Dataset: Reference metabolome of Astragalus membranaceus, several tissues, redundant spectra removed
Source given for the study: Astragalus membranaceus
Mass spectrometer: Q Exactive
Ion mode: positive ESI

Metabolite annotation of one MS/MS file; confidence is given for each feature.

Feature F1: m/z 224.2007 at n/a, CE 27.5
67.055 : 406 C5H7+, 69.071 : 395 C5H9+, 81.071 : 658 C6H9+, 83.086 : 496 C6H11+, 95.086 : 790 C7H11+, 97.102 : 380 C7H13+, 109.102 : 790 C8H13+, 189.164 : 987 C14H21+ (H2O + NH3 lost), 207.175 : 601 C14H23O+ (NH3 lost), 224.201 : 999 C14H26NO+ precursor
Which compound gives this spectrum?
The ion is C14H26NO+. Estimated probability 0.98.

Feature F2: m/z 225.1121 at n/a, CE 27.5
99.045 : 185 C5H7O2+, 105.070 : 209 C8H9+, 109.102 : 529 C8H13+, 119.086 : 160 C9H11+, 133.101 : 265 C10H13+ (C2H4O4 lost), 137.096 : 774 C9H13O+ (C3H4O3 lost), 143.086 : 209 C11H11+ (CH6O4 lost), 147.081 : 207 C10H11O+ (C2H6O3 lost), 161.096 : 999 C11H13O+ (CH2O2 + H2O lost), 165.091 : 534 C10H13O2+ (C2H4O2 lost)
Best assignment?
The ion is C12H17O4+. Estimated probability 1.00.

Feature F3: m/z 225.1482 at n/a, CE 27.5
79.055 : 221 C6H7+, 81.034 : 999 C5H5O+, 81.071 : 294 C6H9+, 83.050 : 268 C5H7O+, 83.086 : 378 C6H11+, 91.055 : 272 C7H7+, 93.071 : 204 C7H9+, 95.050 : 315 C6H7O+, 175.112 : 240 C12H15O+ (CH6O2 lost), 193.122 : 676 C12H17O2+ (CH4O lost)
Identity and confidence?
C13H21O3+; most likely C13H20O3 as [M+H]+. No structure assigned. Estimated probability 0.98.
Candidates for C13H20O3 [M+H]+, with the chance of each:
- methyl 8-(furan-2-yl)octanoate, COC(=O)CCCCCCCc1ccco1, p=0.46
- 1-(furan-2-yl)-6-methoxy-6-methylheptan-3-one, COC(C)(C)CCC(=O)CCc1ccco1, p=0.04
- none of these, p=0.50

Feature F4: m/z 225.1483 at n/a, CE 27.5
55.055 : 184 C4H7+, 79.055 : 180 C6H7+, 81.034 : 999 C5H5O+, 81.071 : 196 C6H9+, 83.050 : 297 C5H7O+, 83.086 : 311 C6H11+, 91.055 : 207 C7H7+, 95.050 : 348 C6H7O+, 175.112 : 194 C12H15O+ (CH6O2 lost), 193.122 : 628 C12H17O2+ (CH4O lost)
Annotation?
C13H21O3+; most likely C13H20O3 as [M+H]+. No structure assigned. Estimated probability 0.97.
Candidates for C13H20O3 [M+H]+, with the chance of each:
- methyl 8-(furan-2-yl)octanoate, COC(=O)CCCCCCCc1ccco1, p=0.46
- 1-(furan-2-yl)-6-methoxy-6-methylheptan-3-one, COC(C)(C)CCC(=O)CCc1ccco1, p=0.04
- none of these, p=0.50

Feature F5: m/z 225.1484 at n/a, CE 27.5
67.055 : 132 C5H7+, 85.065 : 91 C5H9O+, 95.086 : 999 C7H11+, 107.086 : 73 C8H11+, 113.060 : 64 C6H9O2+, 119.086 : 132 C9H11+, 121.101 : 64 C9H13+, 123.081 : 336 C8H11O+, 135.117 : 128 C10H15+ (C3H6O3 lost), 149.096 : 173
Annotation?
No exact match. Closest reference: Jasmonic acid, CCC=CCC1C(=O)CCC1CC(=O)O ([M+H]+ 211.1329), shifted by +14.0157 (+CH2). Formula C13H20O3, [M+H]+. The link is tentative.

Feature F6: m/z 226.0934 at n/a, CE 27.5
68.025 : 72, 126.078 : 105, 127.062 : 74 C4H7N4O+ (C4H5NO2 lost), 150.078 : 172 C6H8N5+ (C2H4O3 lost), 152.093 : 183 C6H10N5+ (C2H2O3 lost), 159.050 : 70, 180.088 : 94 C7H10N5O+ (CH2O2 lost), 208.083 : 64 C8H10N5O2+ (H2O lost), 209.129 : 121, 226.093 : 999 C8H12N5O3+ precursor
What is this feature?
C8H12N5O3+; most likely C8H11N5O3 as [M+H]+. No structure assigned. Estimated probability 0.92.

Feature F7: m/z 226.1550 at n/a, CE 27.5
70.065 : 107 C4H8N+, 84.080 : 117 C5H10N+, 125.071 : 236 C6H9N2O+, 129.102 : 33, 150.078 : 67, 152.093 : 41, 154.074 : 31, 181.134 : 64 C10H17N2O+ (CH3NO lost), 209.129 : 999 C11H17N2O2+ (NH3 lost), 226.155 : 423 C11H20N3O2+ precursor
What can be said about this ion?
C11H20N3O2+; most likely C11H19N3O2 as [M+H]+. No structure assigned. Class: Carboxylic acids and derivatives. Estimated probability 0.81.
Candidates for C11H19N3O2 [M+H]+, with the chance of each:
- NCCCCC1NC(=O)C2CCCN2C1=O, p=0.30
- none of these, p=0.70

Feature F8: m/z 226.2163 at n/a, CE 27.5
55.055 : 282 C4H7+, 57.071 : 323 C4H9+, 69.071 : 889 C5H9+, 83.086 : 515 C6H11+, 95.086 : 303 C7H11+, 97.102 : 387 C7H13+, 121.101 : 263 C9H13+, 191.180 : 410 C14H23+ (H2O + NH3 lost), 209.190 : 319 C14H25O+ (NH3 lost), 226.217 : 999 C14H28NO+ precursor
Identity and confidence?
The ion is C14H28NO+. Class: Fatty Acyls. Estimated probability 1.00.

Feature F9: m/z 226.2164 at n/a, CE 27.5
57.071 : 334 C4H9+, 69.071 : 961 C5H9+, 83.086 : 559 C6H11+, 95.086 : 260 C7H11+, 97.102 : 459 C7H13+, 121.101 : 251 C9H13+, 135.117 : 268, 191.179 : 427 C14H23+ (H2O + NH3 lost), 209.190 : 393 C14H25O+ (NH3 lost), 226.216 : 999 C14H28NO+ precursor
Identity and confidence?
The ion is C14H28NO+. Estimated probability 1.00.

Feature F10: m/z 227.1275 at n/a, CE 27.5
83.086 : 370 C6H11+, 91.055 : 244 C7H7+, 95.050 : 270 C6H7O+, 107.086 : 592 C8H11+, 109.065 : 274 C7H9O+, 111.081 : 999 C7H11O+, 153.091 : 650 C9H13O2+ (C3H6O2 lost), 169.086 : 753 C9H13O3+ (C3H6O lost), 185.118 : 236 C10H17O3+ (C2H2O lost), 195.102 : 629 C11H15O3+ (CH4O lost)
Which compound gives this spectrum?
C12H19O4+; most likely C12H18O4 as [M+H]+. No structure assigned. Estimated probability 0.94.

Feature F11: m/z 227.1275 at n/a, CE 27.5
83.050 : 477 C5H7O+, 107.086 : 489 C8H11+, 111.044 : 999 C6H7O2+, 111.081 : 791 C7H11O+, 135.117 : 394 C10H15+ (C2H4O4 lost), 153.091 : 309 C9H13O2+ (C3H6O2 lost), 153.128 : 675 C10H17O+ (C2H2O3 lost), 163.112 : 560 C11H15O+ (CH2O2 + H2O lost), 169.086 : 313 C9H13O3+ (C3H6O lost), 181.122 : 632 C11H17O2+ (CH2O2 lost)
What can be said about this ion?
C12H19O4+; most likely C12H18O4 as [M+H]+. No structure assigned. Estimated probability 0.81.

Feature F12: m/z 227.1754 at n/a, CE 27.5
69.071 : 54 C5H9+, 79.055 : 34 C6H7+, 96.081 : 293 C6H10N+, 97.065 : 9, 113.108 : 76 C6H13N2+, 114.092 : 241 C6H12NO+, 115.076 : 17 C6H11O2+, 209.165 : 185 C12H21N2O+ (H2O lost), 227.175 : 999 C12H23N2O2+ precursor
Which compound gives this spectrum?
The ion is C12H23N2O2+. Estimated probability 0.99.

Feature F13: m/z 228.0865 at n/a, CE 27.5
122.024 : 999 C6H4NO2+, 140.034 : 39, 154.050 : 132 C7H8NO3+ (C3H6O2 lost), 164.034 : 645 C8H6NO3+ (C2H8O2 lost), 186.076 : 131 C8H12NO4+ (C2H2O lost), 196.061 : 95 C9H10NO4+ (CH4O lost), 228.087 : 107 C10H14NO5+ precursor
Which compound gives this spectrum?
C10H14NO5+; most likely C10H13NO5 as [M+H]+. No structure assigned. Estimated probability 0.92.

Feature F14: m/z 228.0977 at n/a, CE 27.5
86.097 : 87 C5H12N+, 105.070 : 110 C8H9+, 108.056 : 387 C5H6N3+, 126.055 : 501 C6H8NO2+, 129.103 : 104 C6H13N2O+ (C3HNO3 lost), 154.050 : 100 C7H8NO3+ (C2H6N2O lost), 154.061 : 246 C6H8N3O2+ (C3H6O2 lost), 168.077 : 999 C7H10N3O2+ (C2H4O2 lost), 214.082 : 100 C8H12N3O4+ (CH2 lost), 228.098 : 905 C9H14N3O4+ precursor
Annotation?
The ion is C9H14N3O4+. Estimated probability 0.98.

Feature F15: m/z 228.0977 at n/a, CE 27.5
86.097 : 87 C5H12N+, 105.070 : 110 C8H9+, 108.056 : 387 C5H6N3+, 126.055 : 501 C6H8NO2+, 129.103 : 104 C6H13N2O+ (C3HNO3 lost), 154.050 : 100 C7H8NO3+ (C2H6N2O lost), 154.061 : 246 C6H8N3O2+ (C3H6O2 lost), 168.077 : 999 C7H10N3O2+ (C2H4O2 lost), 214.082 : 100 C8H12N3O4+ (CH2 lost), 228.098 : 905 C9H14N3O4+ precursor
What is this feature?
The ion is C9H14N3O4+. Estimated probability 0.98.

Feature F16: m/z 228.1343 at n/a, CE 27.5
83.061 : 32 C4H7N2+, 86.097 : 34 C5H12N+, 96.056 : 161 C4H6N3+, 98.072 : 36 C4H8N3+, 110.072 : 149 C5H8N3+, 116.034 : 65 C4H6NO3+, 154.061 : 120 C6H8N3O2+ (C4H10O lost), 166.134 : 60 C9H16N3+ (CH2O3 lost), 210.124 : 467 C10H16N3O2+ (H2O lost), 228.134 : 999 C10H18N3O3+ precursor
Identity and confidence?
C10H18N3O3+; most likely C10H17N3O3 as [M+H]+. No structure assigned. Class: Carboxylic acids and derivatives. Estimated probability 0.74.

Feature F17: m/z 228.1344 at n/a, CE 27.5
69.058 : 60, 83.061 : 54 C4H7N2+, 86.097 : 98 C5H12N+, 96.056 : 431 C4H6N3+, 98.072 : 70 C4H8N3+, 110.072 : 349 C5H8N3+, 154.061 : 254 C6H8N3O2+ (C4H10O lost), 166.134 : 115 C9H16N3+ (CH2O3 lost), 210.124 : 999 C10H16N3O2+ (H2O lost), 228.134 : 668 C10H18N3O3+ precursor
What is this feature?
C10H18N3O3+; most likely C10H17N3O3 as [M+H]+. No structure assigned. Class: Carboxylic acids and derivatives. Estimated probability 0.75.

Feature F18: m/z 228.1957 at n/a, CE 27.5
55.055 : 204 C4H7+, 67.055 : 360 C5H7+, 69.071 : 190 C5H9+, 81.071 : 492 C6H9+, 83.086 : 399 C6H11+, 95.086 : 999 C7H11+, 97.102 : 213 C7H13+, 109.102 : 519 C8H13+, 175.148 : 358 C13H19+ (2 H2O + NH3 lost), 193.159 : 191 C13H21O+ (H2O + NH3 lost)
Best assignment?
The ion is C13H26NO2+. Class: Fatty Acyls. Estimated probability 1.00.

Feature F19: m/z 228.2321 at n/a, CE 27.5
57.071 : 68 C4H9+, 71.086 : 41 C5H11+, 74.061 : 31 C3H8NO+, 88.076 : 122 C4H10NO+, 95.086 : 44 C7H11+, 102.092 : 73 C5H12NO+, 109.102 : 32 C8H13+, 116.107 : 32 C6H14NO+, 185.103 : 37, 228.232 : 999 C14H30NO+ precursor
Best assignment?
Tetradecanamide, CCCCCCCCCCCCCC(N)=O or a close isomer (C14H29NO, [M+H]+). Class: Fatty Acyls. Estimated probability 0.90.
Candidates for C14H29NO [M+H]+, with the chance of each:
- Tetradecanamide, CCCCCCCCCCCCCC(N)=O, p=0.90
- none of these, p=0.10

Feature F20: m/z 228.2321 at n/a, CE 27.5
57.071 : 71 C4H9+, 71.086 : 14 C5H11+, 74.061 : 41 C3H8NO+, 81.070 : 18 C6H9+, 83.086 : 17 C6H11+, 88.076 : 131 C4H10NO+, 95.086 : 41 C7H11+, 102.092 : 84 C5H12NO+, 116.107 : 30 C6H14NO+, 228.232 : 999 C14H30NO+ precursor
Best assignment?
Tetradecanamide, CCCCCCCCCCCCCC(N)=O or a close isomer (C14H29NO, [M+H]+). Class: Fatty Acyls. Estimated probability 0.91.
Candidates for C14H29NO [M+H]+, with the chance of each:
- Tetradecanamide, CCCCCCCCCCCCCC(N)=O, p=0.91
- none of these, p=0.09
